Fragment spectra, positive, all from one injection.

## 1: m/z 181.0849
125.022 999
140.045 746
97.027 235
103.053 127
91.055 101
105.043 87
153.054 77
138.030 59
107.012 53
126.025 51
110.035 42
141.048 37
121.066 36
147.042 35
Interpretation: Likely formula C10H12O3 ([M+H]+, ion C10H13O3+). RT 3.8 min.
Assigned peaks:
- 91.055 C7H7+ (loss of C3H6O3)
- 97.027 C5H5O2+ (loss of C5H8O)
- 103.053 C8H7+ (loss of C2H6O3)
- 125.022 C6H5O3+ (loss of C4H8)
- 140.045 C7H8O3+•
- 153.054 C8H9O3+ (loss of C2H4)

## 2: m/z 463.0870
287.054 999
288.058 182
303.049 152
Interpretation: Composition C21H19O12+; not identified further. Class: Flavonoids. RT 3.9 min.
Ranked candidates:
- O=C(O)C1OC(Oc2cc3c(O)cc(O)cc3[o+]c2-c2ccc(O)c(O)c2)C(O)C(O)C1O as [M]+ 0.10
- O=C(O)C1OC(Oc2cc(O)c3cc(O)c(-c4ccc(O)c(O)c4)[o+]c3c2)C(O)C(O)C1O as [M]+ 0.05
- Luteolin 7-glucuronide, O=C(O)C1OC(Oc2cc(O)c3c(=O)cc(-c4ccc(O)c(O)c4)oc3c2)C(O)C(O)C1O as [M+H]+ 0.04
- something else 0.81
Assigned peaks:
- 287.054 C15H11O6+
- 303.049 C15H11O7+

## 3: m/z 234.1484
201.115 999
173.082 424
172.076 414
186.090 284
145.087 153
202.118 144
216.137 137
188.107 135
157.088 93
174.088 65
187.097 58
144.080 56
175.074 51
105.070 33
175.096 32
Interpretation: Composition C14H20NO2+; not identified further. Class: Indoles and derivatives. RT 4.0 min.
Assigned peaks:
- 144.080 C10H10N+ (loss of C4H10O2)
- 145.087 C10H11N+•
- 172.076 C11H10NO+ (loss of C3H10O)
- 173.082 C11H11NO+•
- 175.074 C11H11O2+ (loss of C3H9N)
- 186.090 C12H12NO+ (loss of C2H8O)
- 188.107 C12H14NO+ (loss of C2H6O)
- 201.115 C13H15NO+•
- 216.137 C14H18NO+ (loss of H2O)

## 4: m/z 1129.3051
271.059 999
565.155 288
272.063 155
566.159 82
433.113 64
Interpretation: Composition C52H57O28+; not identified further. RT 4.0 min.
Ranked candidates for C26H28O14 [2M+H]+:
- Apiin, O=c1cc(-c2ccc(O)cc2)oc2cc(OC3OC(CO)C(O)C(O)C3OC3OCC(O)(CO)C3O)cc(O)c12 0.17
- something else 0.83
Assigned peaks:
- 271.059 C15H11O5+

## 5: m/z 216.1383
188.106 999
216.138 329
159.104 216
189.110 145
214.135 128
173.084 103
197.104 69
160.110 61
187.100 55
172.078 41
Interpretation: Composition C14H18NO+; not identified further. Class: Quinolines and derivatives. RT 4.0 min.
Ranked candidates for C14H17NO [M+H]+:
- 6-ethoxy-2,3,4-trimethylquinoline, CCOc1ccc2nc(C)c(C)c(C)c2c1 0.36
- 6-ethoxy-2,4,8-trimethylquinoline, CCOc1cc(C)c2nc(C)cc(C)c2c1 0.19
- something else 0.45
Assigned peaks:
- 159.104 C11H13N+•
- 160.110 C11H14N+ (loss of C3H4O)
- 173.084 C11H11NO+•
- 188.106 C12H14NO+ (loss of C2H4)

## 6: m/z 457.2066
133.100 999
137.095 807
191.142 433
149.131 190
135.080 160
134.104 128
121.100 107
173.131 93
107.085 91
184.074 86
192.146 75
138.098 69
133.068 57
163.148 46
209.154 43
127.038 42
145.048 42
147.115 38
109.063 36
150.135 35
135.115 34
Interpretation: Composition C22H33O10+; not identified further. RT 4.2 min.
Assigned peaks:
- 107.085 C8H11+
- 121.100 C9H13+
- 127.038 C6H7O3+
- 133.100 C10H13+
- 135.080 C9H11O+
- 137.095 C9H13O+
- 145.048 C6H9O4+
- 149.131 C11H17+
- 163.148 C12H19+
- 173.131 C13H17+
- 191.142 C13H19O+

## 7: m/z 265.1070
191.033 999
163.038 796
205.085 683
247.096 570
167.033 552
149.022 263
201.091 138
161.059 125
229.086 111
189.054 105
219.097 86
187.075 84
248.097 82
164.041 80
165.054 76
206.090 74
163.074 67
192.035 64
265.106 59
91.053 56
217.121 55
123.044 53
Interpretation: Composition C14H17O5+; not identified further. Class: Benzopyrans. RT 4.3 min.
Assigned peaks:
- 91.053 C7H7+
- 123.044 C7H7O2+
- 149.022 C8H5O3+
- 161.059 C10H9O2+
- 163.038 C9H7O3+
- 163.074 C10H11O2+
- 165.054 C9H9O3+
- 167.033 C8H7O4+ (loss of C6H10O)
- 187.075 C12H11O2+ (loss of C2H6O3)
- 189.054 C11H9O3+ (loss of C3H8O2)
- 191.033 C10H7O4+ (loss of C4H10O)
- 201.091 C13H13O2+ (loss of CH2O2 + H2O)
- 205.085 C12H13O3+ (loss of C2H4O2)
- 229.086 C14H13O3+ (loss of 2 H2O)
- 247.096 C14H15O4+ (loss of H2O)
- 265.106 precursor

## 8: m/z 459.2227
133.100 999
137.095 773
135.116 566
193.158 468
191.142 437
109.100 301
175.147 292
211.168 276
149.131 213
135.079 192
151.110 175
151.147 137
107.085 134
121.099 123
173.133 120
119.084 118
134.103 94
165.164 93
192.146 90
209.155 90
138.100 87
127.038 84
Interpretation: Likely formula C22H34O10 ([M+H]+, ion C22H35O10+). RT 4.3 min.
Ranked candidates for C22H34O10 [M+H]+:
- CC1=CC(=O)CC(C)(C)C1CCC(C)OC1OC(COC(=O)CC(=O)O)C(O)C(O)C1O 0.12
- something else 0.88
Assigned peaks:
- 107.085 C8H11+
- 109.100 C8H13+
- 119.084 C9H11+
- 121.099 C9H13+
- 127.038 C6H7O3+
- 133.100 C10H13+
- 135.079 C9H11O+
- 135.116 C10H15+
- 137.095 C9H13O+
- 149.131 C11H17+
- 151.110 C10H15O+
- 151.147 C11H19+
- 175.147 C13H19+
- 191.142 C13H19O+
- 193.158 C13H21O+
- 211.168 C13H23O2+

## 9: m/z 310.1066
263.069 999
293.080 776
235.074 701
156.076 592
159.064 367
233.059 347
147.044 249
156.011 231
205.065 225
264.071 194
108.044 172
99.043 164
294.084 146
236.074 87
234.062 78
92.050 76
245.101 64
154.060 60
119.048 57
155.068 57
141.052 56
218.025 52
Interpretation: Likely formula C18H15NO4 ([M+H]+, ion C18H16NO4+). RT 4.3 min.
Ranked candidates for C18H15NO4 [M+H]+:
- Norneolitsine, c1c2c(cc3c1OCO3)-c1c3c(cc4c1C(C2)NCC4)OCO3 0.07
- c1cc2c(c3c1CC1NCCc4cc5c(c-3c41)OCO5)OCO2 0.07
- something else 0.86
Assigned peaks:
- 92.050 C6H6N+
- 99.043 C5H7O2+
- 108.044 C6H6NO+
- 119.048 C8H7O+
- 147.044 C9H7O2+
- 205.065 C15H9O+
- 233.059 C16H9O2+ (loss of C2H7NO2)
- 235.074 C16H11O2+ (loss of C2H5NO2)
- 263.069 C17H11O3+ (loss of CH5NO)
- 293.080 C18H13O4+ (loss of NH3)

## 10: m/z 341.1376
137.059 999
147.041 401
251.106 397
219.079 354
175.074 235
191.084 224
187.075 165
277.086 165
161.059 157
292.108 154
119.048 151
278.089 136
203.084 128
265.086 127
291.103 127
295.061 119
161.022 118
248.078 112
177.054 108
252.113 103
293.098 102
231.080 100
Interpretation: Composition C20H21O5+; not identified further. RT 4.4 min.
Ranked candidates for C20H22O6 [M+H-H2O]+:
- Dehydrodiconiferyl alcohol, COc1cc(C2Oc3c(OC)cc(C=CCO)cc3C2CO)ccc1O 0.06
- COc1cc(C2Oc3cc(C=CCO)cc(OC)c3C2CO)ccc1O 0.05
- something else 0.89
Assigned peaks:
- 119.048 C8H7O+
- 137.059 C8H9O2+
- 161.022 C9H5O3+
- 161.059 C10H9O2+
- 175.074 C11H11O2+
- 177.054 C10H9O3+
- 187.075 C12H11O2+
- 191.084 C15H11+
- 203.084 C16H11+
- 219.079 C16H11O+
- 231.080 C17H11O+
- 251.106 C17H15O2+ (loss of C3H6O3)
- 252.113 C17H16O2+•
- 265.086 C17H13O3+ (loss of C3H8O2)
- 277.086 C18H13O3+ (loss of C2H8O2)
- 292.108 C19H16O3+•

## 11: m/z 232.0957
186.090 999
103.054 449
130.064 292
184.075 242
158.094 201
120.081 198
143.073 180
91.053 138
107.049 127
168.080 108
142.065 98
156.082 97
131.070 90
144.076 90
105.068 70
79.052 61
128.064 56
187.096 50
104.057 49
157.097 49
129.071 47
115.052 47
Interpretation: Likely formula C13H13NO3 ([M+H]+, ion C13H14NO3+). Class: Carboxylic acids and derivatives. RT 4.4 min.
Ranked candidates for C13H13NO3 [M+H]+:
- 2-(furan-2-ylamino)-3-phenylpropanoic acid, O=C(O)C(Cc1ccccc1)Nc1ccco1 0.14
- O=C(O)C(Cc1ccccc1)N1CC=CC1=O (in silico) 0.14
- 2-(but-3-ynoylamino)-3-phenylpropanoic acid, C#CCC(=O)NC(Cc1ccccc1)C(=O)O 0.03
- something else 0.69
Assigned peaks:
- 91.053 C7H7+
- 103.054 C8H7+
- 105.068 C8H9+
- 107.049 C7H7O+
- 115.052 C9H7+
- 130.064 C9H8N+
- 142.065 C10H8N+ (loss of C3H6O3)
- 143.073 C10H9N+•
- 158.094 C11H12N+ (loss of C2H2O3)
- 168.080 C12H10N+ (loss of CH2O2 + H2O)
- 184.075 C12H10NO+ (loss of CH4O2)
- 186.090 C12H12NO+ (loss of CH2O2)

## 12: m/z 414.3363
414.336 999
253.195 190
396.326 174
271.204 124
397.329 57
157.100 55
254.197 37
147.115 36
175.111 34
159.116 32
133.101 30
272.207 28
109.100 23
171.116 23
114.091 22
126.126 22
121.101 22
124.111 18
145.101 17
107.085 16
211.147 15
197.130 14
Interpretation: [M+H]+ of Solasodine (C27H43NO2); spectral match. CC1CCC2(NC1)OC1CC3C4CC=C5CC(O)CCC5(C)C4CCC3(C)C1C2C. Belongs to Steroids and steroid derivatives. RT 4.4 min.
Assigned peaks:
- 107.085 C8H11+
- 109.100 C8H13+
- 114.091 C6H12NO+
- 121.101 C9H13+
- 124.111 C8H14N+
- 126.126 C8H16N+
- 133.101 C10H13+
- 145.101 C11H13+
- 147.115 C11H15+
- 157.100 C12H13+
- 159.116 C12H15+
- 171.116 C13H15+
- 175.111 C12H15O+
- 197.130 C15H17+
- 211.147 C16H19+
- 253.195 C19H25+
- 271.204 C19H27O+
- 396.326 C27H42NO+ (loss of H2O)
- 414.336 precursor

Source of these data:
Source given for the study: food metagenome
Acquired on: maXis
Method: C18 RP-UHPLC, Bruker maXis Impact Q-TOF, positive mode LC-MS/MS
Material: food and beverage
Extract: ethanol
Data set: Global Foodomics dataset 3500
